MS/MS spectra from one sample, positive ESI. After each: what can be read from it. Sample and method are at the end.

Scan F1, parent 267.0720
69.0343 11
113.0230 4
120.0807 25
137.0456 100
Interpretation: C10H11N4O5+; most likely C10H10N4O5 as [M+H]+. No structure assigned. (p = 0.96). Retention time: 3.4 min.
Possible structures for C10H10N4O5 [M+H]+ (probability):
  O=CC(CO)OC(C=O)n1cnc2c(=O)[nH]cnc21 (0.08)
  3-hydroxy-5-(6-oxo-1H-purin-9-yl)oxolane-2-carboxylic acid, O=C(O)C1OC(n2cnc3c(=O)[nH]cnc32)CC1O (in silico) (0.03)
  not listed (0.89)
Peak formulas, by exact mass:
  120.0807: C8H10N+ (loss of C2HN3O5)
  113.0230: C5H5O3+ (loss of C5H6N4O2)
  69.0343: C4H5O+ (loss of C6H6N4O4)

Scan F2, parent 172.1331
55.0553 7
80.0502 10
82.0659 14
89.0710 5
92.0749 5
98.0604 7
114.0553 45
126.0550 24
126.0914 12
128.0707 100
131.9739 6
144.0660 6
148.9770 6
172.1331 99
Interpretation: Composition C9H18NO2+; not identified further. (p = 0.99). Retention time: 2.1 min.
Peak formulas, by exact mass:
  172.1331: C9H18NO2+ precursor
  128.0707: C6H10NO2+ (loss of C3H8)
  126.0914: C7H12NO+ (loss of C2H6O)
  114.0553: C5H8NO2+ (loss of C4H10)
  98.0604: C5H8NO+ (loss of C4H10O)
  82.0659: C5H8N+ (loss of C4H10O2)
  80.0502: C5H6N+ (loss of C4H12O2)
  55.0553: C4H7+ (loss of C5H11NO2)

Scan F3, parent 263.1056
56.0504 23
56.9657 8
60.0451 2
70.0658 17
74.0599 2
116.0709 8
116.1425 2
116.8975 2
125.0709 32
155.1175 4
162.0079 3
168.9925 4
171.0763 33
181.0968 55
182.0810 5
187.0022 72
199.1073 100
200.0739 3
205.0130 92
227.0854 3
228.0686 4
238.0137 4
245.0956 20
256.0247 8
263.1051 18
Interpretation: C10H19N2O4S+; most likely C10H18N2O4S as [M+H]+. No structure assigned. (p = 0.95). Retention time: 2.2 min.
Possible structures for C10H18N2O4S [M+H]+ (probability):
  CS(=O)CCC(N)C(=O)N1CCCC1C(=O)O (in silico) (0.17)
  not listed (0.83)
Peak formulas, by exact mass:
  263.1051: C10H19N2O4S+ precursor
  245.0956: C10H17N2O3S+ (loss of H2O)
  228.0686: C10H14NO3S+ (loss of H2O + NH3)
  199.1073: C9H15N2O3+ (loss of CH4OS)
  182.0810: C9H12NO3+ (loss of CH7NOS)
  181.0968: C9H13N2O2+ (loss of CH6O2S)
  171.0763: C7H11N2O3+ (loss of C3H8OS)
  125.0709: C6H9N2O+ (loss of C4H10O3S)
  116.0709: C5H10NO2+ (loss of C5H9NO2S)
  70.0658: C4H8N+ (loss of C6H11NO4S)
  56.0504: C3H6N+

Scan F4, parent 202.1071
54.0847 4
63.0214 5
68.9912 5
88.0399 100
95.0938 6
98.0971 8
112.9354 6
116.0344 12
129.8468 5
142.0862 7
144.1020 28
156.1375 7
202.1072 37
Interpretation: Composition C9H16NO4+; not identified further. (p = 1.00). Retention time: 4.4 min.
Peak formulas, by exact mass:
  202.1072: C9H16NO4+ precursor
  144.1020: C7H14NO2+ (loss of C2H2O2)
  142.0862: C7H12NO2+ (loss of C2H4O2)
  116.0344: C4H6NO3+ (loss of C5H10O)
  98.0971: C6H12N+ (loss of C3H4O4)
  88.0399: C3H6NO2+ (loss of C6H10O2)

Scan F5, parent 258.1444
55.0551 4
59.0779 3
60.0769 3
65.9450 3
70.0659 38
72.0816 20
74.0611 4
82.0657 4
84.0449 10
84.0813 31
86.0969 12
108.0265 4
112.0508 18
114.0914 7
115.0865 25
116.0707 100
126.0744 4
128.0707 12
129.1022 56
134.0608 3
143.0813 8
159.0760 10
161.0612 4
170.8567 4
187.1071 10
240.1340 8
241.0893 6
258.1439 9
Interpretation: C11H20N3O4+; most likely C11H19N3O4 as [M+H]+. No structure assigned. (p = 0.95). Retention time: 2.3 min.
Possible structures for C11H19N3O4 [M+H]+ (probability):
  Ala-Ala-Pro, CC(N)C(=O)NC(C)C(=O)N1CCCC1C(=O)O (0.15)
  not listed (0.85)
Peak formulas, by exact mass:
  258.1439: C11H20N3O4+ precursor
  240.1340: C11H18N3O3+ (loss of H2O)
  159.0760: C6H11N2O3+ (loss of C5H9NO)
  143.0813: C6H11N2O2+ (loss of C5H9NO2)
  129.1022: C6H13N2O+ (loss of C5H7NO3)
  128.0707: C6H10NO2+ (loss of C5H10N2O2)
  116.0707: C5H10NO2+ (loss of C6H10N2O2)
  115.0865: C5H11N2O+ (loss of C6H9NO3)
  114.0914: C6H12NO+ (loss of C5H8N2O3)
  112.0508: C4H6N3O+ (loss of C7H14O3)
  86.0969: C5H12N+ (loss of C6H8N2O4)
  84.0813: C5H10N+ (loss of C6H10N2O4)
  84.0449: C4H6NO+ (loss of C7H14N2O3)
  82.0657: C5H8N+ (loss of C6H12N2O4)
  72.0816: C4H10N+ (loss of C7H10N2O4)
  70.0659: C4H8N+ (loss of C7H12N2O4)

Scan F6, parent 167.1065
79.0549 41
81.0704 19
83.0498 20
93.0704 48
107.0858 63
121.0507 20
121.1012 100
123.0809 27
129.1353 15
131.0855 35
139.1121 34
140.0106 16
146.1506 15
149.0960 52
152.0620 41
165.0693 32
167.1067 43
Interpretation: Composition C10H15O2+; not identified further. (p = 1.00). Retention time: 15.8 min.
Peak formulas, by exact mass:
  167.1067: C10H15O2+ precursor
  149.0960: C10H13O+ (loss of H2O)
  139.1121: C9H15O+ (loss of CO)
  131.0855: C10H11+ (loss of 2 H2O)
  123.0809: C8H11O+ (loss of C2H4O)
  121.1012: C9H13+ (loss of CH2O2)
  107.0858: C8H11+ (loss of C2H4O2)
  93.0704: C7H9+ (loss of C3H6O2)
  83.0498: C5H7O+ (loss of C5H8O)
  81.0704: C6H9+ (loss of C4H6O2)
  79.0549: C6H7+ (loss of C4H8O2)

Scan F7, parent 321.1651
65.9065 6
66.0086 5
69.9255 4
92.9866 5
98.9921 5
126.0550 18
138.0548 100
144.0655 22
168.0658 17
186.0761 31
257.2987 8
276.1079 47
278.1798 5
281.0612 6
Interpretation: Composition C13H25N2O7+; not identified further. (p = 1.00). Retention time: 3.9 min.
Peak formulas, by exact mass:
  276.1079: C11H18NO7+ (loss of C2H7N)
  186.0761: C8H12NO4+ (loss of C5H13NO3)
  168.0658: C8H10NO3+ (loss of C5H15NO4)
  144.0655: C6H10NO3+ (loss of C7H15NO4)
  138.0548: C7H8NO2+ (loss of C6H17NO5)
  126.0550: C6H8NO2+ (loss of C7H17NO5)

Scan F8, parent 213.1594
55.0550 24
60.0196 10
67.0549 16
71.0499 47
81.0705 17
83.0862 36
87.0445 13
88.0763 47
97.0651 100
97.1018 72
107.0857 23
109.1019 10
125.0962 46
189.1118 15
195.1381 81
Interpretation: Composition C11H21N2O2+; not identified further. (p = 0.93). Retention time: 14.1 min.
Peak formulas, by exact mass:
  125.0962: C8H13O+ (loss of C3H8N2O)
  109.1019: C8H13+ (loss of C3H8N2O2)
  107.0857: C8H11+ (loss of C3H10N2O2)
  97.1018: C7H13+ (loss of C4H8N2O2)
  97.0651: C6H9O+ (loss of C5H12N2O)
  88.0763: C4H10NO+ (loss of C7H11NO)
  87.0445: C4H7O2+ (loss of C7H14N2)
  83.0862: C6H11+ (loss of C5H10N2O2)
  81.0705: C6H9+ (loss of C5H12N2O2)
  71.0499: C4H7O+ (loss of C7H14N2O)
  67.0549: C5H7+ (loss of C6H14N2O2)
  55.0550: C4H7+ (loss of C7H14N2O2)

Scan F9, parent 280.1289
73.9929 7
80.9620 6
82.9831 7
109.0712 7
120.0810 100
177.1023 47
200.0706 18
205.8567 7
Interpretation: C13H18N3O4+; most likely C13H17N3O4 as [M+H]+. No structure assigned. (p = 0.94). Retention time: 5.4 min.
Possible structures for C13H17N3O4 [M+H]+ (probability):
  Gly-Phe-Gly, NCC(=O)NC(Cc1ccccc1)C(=O)NCC(=O)O (0.26)
  not listed (0.74)
Peak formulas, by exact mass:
  200.0706: C12H10NO2+ (loss of CH8N2O2)
  177.1023: C10H13N2O+ (loss of C3H5NO3)
  120.0810: C8H10N+ (loss of C5H8N2O4)

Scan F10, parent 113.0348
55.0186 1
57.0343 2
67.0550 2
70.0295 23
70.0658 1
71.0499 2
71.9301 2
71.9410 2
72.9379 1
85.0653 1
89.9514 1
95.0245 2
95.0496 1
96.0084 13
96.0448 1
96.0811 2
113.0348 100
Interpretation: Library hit: Uracil; C4H4N2O2; [M+H]+; O=c1cc[nH]c(=O)[nH]1. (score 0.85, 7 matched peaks). Retention time: 2.6 min.
Peak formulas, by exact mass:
  113.0348: C4H5N2O2+ precursor
  96.0084: C4H2NO2+ (loss of NH3)
  95.0245: C4H3N2O+ (loss of H2O)
  70.0295: C3H4NO+ (loss of HNCO)

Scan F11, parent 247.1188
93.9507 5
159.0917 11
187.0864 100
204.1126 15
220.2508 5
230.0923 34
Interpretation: C12H15N4O2+; most likely C12H14N4O2 as [M+H]+. No structure assigned. (p = 0.99). Retention time: 11.4 min.
Peak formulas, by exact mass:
  230.0923: C12H12N3O2+ (loss of NH3)
  187.0864: C11H11N2O+ (loss of CH4N2O)
  159.0917: C10H11N2+ (loss of C2H4N2O2)

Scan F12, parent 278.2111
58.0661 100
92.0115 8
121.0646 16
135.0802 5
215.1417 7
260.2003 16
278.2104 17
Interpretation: C17H27NO2, seen as [M+H]+; assigned to Venlafaxine, COc1ccc(C(CN(C)C)C2(O)CCCCC2)cc1. (p = 0.93). Retention time: 13.6 min.
Possible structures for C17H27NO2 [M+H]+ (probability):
  Venlafaxine, COc1ccc(C(CN(C)C)C2(O)CCCCC2)cc1 (0.93)
  not listed (0.07)
Peak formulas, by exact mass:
  278.2104: C17H28NO2+ precursor
  135.0802: C9H11O+ (loss of C8H17NO)
  121.0646: C8H9O+ (loss of C9H19NO)
  58.0661: C3H8N+ dimethyliminium

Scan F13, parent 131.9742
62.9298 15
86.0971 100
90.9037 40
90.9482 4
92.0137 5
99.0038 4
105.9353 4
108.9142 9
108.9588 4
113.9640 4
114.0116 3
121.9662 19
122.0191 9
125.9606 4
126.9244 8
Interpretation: No annotation. Retention time: 9.8 min.

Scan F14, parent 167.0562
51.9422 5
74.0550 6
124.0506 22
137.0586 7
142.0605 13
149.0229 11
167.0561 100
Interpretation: C6H7N4O2+; most likely C6H6N4O2 as [M+H]+. No structure assigned. (p = 0.97). Retention time: 3.6 min.
Possible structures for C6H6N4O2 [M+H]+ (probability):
  7-methylxanthine, Cn1cnc2nc(O)nc(O)c21 (0.33)
  3-Methylxanthine, Cn1c(=O)[nH]c(=O)c2[nH]cnc21 (0.13)
  1-methyl-7,9-dihydropurine-6,8-dione, Cn1cnc2[nH]c(=O)[nH]c2c1=O (0.09)
  not listed (0.45)
Peak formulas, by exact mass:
  167.0561: C6H7N4O2+ precursor
  124.0506: C5H6N3O+ (loss of HNCO)

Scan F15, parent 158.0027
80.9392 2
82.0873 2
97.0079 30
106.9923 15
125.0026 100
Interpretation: No confident match or formula. Retention time: 8.0 min.

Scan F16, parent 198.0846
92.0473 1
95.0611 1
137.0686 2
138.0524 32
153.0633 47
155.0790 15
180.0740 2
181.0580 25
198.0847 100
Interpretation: Putatively Citrulline (C6H13N3O3, [M+Na]+): N=C(O)NCCCC(N)C(=O)O. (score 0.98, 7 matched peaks). Retention time: 1.8 min.
Peak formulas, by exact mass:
  198.0847: C6H13N3NaO3+ precursor
  181.0580: C6H10N2NaO3+ (loss of NH3)
  180.0740: C6H11N3NaO2+ (loss of H2O)
  155.0790: C5H12N2NaO2+ (loss of HNCO)
  153.0633: C5H10N2NaO2+ (loss of CH3NO)
  138.0524: C5H9NNaO2+ (loss of CH4N2O)
  137.0686: C5H10N2NaO+ (loss of CH3NO2)
  92.0473: C4H7NNa+ (loss of C2H6N2O3)

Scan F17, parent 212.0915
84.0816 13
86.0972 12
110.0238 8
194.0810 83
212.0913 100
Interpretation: Composition C10H14NO4+; not identified further. Possibly formed in the source. (p = 0.98). Retention time: 5.0 min.
Peak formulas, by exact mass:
  212.0913: C10H14NO4+ precursor
  194.0810: C10H12NO3+ (loss of H2O)
  110.0238: C5H4NO2+ (loss of C5H10O2)
  84.0816: C5H10N+ (loss of C5H4O4)

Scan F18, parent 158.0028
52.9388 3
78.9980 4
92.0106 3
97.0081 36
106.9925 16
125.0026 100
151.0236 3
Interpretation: No confident match or formula. Retention time: 8.2 min.

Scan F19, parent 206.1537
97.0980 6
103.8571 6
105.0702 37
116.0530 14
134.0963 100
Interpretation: C13H20NO+; most likely C13H19NO as [M+H]+. No structure assigned. (p = 0.98). Retention time: 9.7 min.
Possible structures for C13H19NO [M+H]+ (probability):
  1-(2-phenylethylamino)pentan-3-one, CCC(=O)CCNCCc1ccccc1 (0.11)
  not listed (0.89)
Peak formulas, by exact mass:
  134.0963: C9H12N+ (loss of C4H8O)
  105.0702: C8H9+ (loss of C5H11NO)

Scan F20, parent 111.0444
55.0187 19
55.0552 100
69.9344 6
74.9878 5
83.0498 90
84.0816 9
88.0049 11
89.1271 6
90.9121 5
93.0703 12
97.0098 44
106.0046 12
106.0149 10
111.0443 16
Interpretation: Composition C6H7O2+; not identified further. Possibly formed in the source. (p = 0.94). Retention time: 5.5 min.
Peak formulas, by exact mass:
  111.0443: C6H7O2+ precursor
  83.0498: C5H7O+ (loss of CO)
  55.0552: C4H7+ (loss of C2O2)
  55.0187: C3H3O+ (loss of C3H4O)

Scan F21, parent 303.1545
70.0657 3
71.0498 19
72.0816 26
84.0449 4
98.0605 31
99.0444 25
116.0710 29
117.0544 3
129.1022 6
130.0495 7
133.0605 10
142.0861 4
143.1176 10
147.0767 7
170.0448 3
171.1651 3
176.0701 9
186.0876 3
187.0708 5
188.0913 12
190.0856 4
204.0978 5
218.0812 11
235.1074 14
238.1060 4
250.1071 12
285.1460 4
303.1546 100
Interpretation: Composition C13H23N2O6+; not identified further. (p = 0.96). Retention time: 2.1 min.
Possible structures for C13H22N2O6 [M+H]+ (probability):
  Mycosporine glutaminol, COC1=C(NC(CO)CCC(N)=O)CC(O)(CO)CC1=O (0.18)
  not listed (0.82)
Peak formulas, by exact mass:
  303.1546: C13H23N2O6+ precursor
  285.1460: C13H21N2O5+ (loss of H2O)
  250.1071: C13H16NO4+ (loss of 2 H2O + NH3)
  235.1074: C12H15N2O3+ (loss of CH8O3)
  218.0812: C12H12NO3+ (loss of CH11NO3)
  188.0913: C8H14NO4+ (loss of C5H9NO2)
  176.0701: C10H10NO2+ (loss of C3H13NO4)
  170.0448: C7H8NO4+ (loss of C6H15NO2)
  147.0767: C5H11N2O3+ (loss of C8H12O3)
  143.1176: C7H15N2O+ (loss of C6H8O5)
  142.0861: C7H12NO2+ (loss of C6H11NO4)
  133.0605: C4H9N2O3+ (loss of C9H14O3)
  130.0495: C5H8NO3+ (loss of C8H15NO3)
  129.1022: C6H13N2O+ (loss of C7H10O5)
  117.0544: C5H9O3+ (loss of C8H14N2O3)
  116.0710: C5H10NO2+ (loss of C8H13NO4)
  99.0444: C5H7O2+
  98.0605: C5H8NO+
  84.0449: C4H6NO+
  72.0816: C4H10N+
  71.0498: C4H7O+
  70.0657: C4H8N+

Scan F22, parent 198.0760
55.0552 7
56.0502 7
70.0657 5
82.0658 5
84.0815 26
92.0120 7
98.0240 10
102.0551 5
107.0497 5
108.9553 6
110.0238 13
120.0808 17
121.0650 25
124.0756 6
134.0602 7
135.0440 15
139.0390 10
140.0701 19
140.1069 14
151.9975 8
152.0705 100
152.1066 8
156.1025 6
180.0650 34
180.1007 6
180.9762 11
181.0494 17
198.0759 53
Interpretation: Composition C9H12NO4+; not identified further. (p = 0.99). Retention time: 2.3 min.
Peak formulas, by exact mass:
  198.0759: C9H12NO4+ precursor
  181.0494: C9H9O4+ (loss of NH3)
  180.0650: C9H10NO3+ (loss of H2O)
  152.0705: C8H10NO2+ (loss of CH2O2)
  140.0701: C7H10NO2+ (loss of C2H2O2)
  139.0390: C7H7O3+ (loss of C2H5NO)
  135.0440: C8H7O2+ (loss of CH5NO2)
  134.0602: C8H8NO+ (loss of CH2O2 + H2O)
  124.0756: C7H10NO+ (loss of C2H2O3)
  121.0650: C8H9O+ (loss of CH3NO3)
  120.0808: C8H10N+ (loss of CH2O4)
  110.0238: C5H4NO2+ (loss of C4H8O2)
  107.0497: C7H7O+ (loss of C2H5NO3)
  102.0551: C4H8NO2+ (loss of C5H4O2)
  98.0240: C4H4NO2+ (loss of C5H8O2)
  84.0815: C5H10N+ (loss of C4H2O4)
  82.0658: C5H8N+ (loss of C4H4O4)
  70.0657: C4H8N+ (loss of C5H4O4)
  56.0502: C3H6N+ (loss of C6H6O4)
  55.0552: C4H7+ (loss of C5H5NO4)

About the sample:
MS platform: Q Exactive
Method: iterative inclusion list acquisition
Material: sewage sludge
Study: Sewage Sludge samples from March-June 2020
